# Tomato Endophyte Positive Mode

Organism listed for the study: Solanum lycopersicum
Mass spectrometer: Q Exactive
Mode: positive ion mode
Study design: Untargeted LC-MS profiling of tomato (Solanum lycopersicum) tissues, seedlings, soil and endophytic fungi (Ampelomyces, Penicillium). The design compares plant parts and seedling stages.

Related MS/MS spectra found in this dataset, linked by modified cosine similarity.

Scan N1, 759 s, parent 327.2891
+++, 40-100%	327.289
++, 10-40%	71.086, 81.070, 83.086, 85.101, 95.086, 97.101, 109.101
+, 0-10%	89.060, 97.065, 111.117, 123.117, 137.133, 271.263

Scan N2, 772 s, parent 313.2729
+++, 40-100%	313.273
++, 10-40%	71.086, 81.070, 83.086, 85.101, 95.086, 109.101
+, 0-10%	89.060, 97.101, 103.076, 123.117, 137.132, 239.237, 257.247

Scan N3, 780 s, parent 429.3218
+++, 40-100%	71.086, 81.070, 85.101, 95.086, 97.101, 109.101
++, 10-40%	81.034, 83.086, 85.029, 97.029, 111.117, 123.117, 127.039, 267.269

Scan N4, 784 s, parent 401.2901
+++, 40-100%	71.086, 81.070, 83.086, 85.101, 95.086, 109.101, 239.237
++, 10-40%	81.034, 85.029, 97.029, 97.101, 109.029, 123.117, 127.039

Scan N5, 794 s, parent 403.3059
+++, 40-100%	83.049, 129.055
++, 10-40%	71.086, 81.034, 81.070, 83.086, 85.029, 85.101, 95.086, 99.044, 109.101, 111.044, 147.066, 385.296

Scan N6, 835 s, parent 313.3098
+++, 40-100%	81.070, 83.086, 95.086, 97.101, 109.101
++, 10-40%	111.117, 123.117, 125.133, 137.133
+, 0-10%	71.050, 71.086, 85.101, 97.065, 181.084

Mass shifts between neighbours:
N2 to N1: +14.016, +CH2
N6 to N1: +13.979, +O -H2
N2 to N4: +88.017, +C3H4O3
N2 to N3: +116.049, +C5H8O3
N4 to N5: +2.016, +H2

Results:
N1: Assigned ions: 95.086 C7H11+, 71.086 C5H11+. [M+H-H2O]+ of MG 17:0, C20H40O4.
N2: Ion formula C19H37O3+; adduct and structure open. Class: Glycerolipids.
N6: Peaks explained: 95.086 C7H11+, 81.070 C6H9+. C20H41O2+; most likely C20H40O2 as [M+H]+. No structure assigned.
N4: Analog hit: a known compound | CCCCCCCCCCCCCCCC(=O)OCC(O)c1oc(O)c(O)c1O | [M+H]+ | delta -13.9793 | +H2 -O. Likely C22H40O6, observed as [M+H]+. The scaffold is a hypothesis.
N3: Fragments: 95.086 C7H11+, 85.101 C6H13+, 81.070 C6H9+, 71.086 C5H11+. Ion formula C24H45O6+; adduct and structure open.
N5: C22H43O6+; most likely C22H42O6 as [M+H]+. No structure assigned.
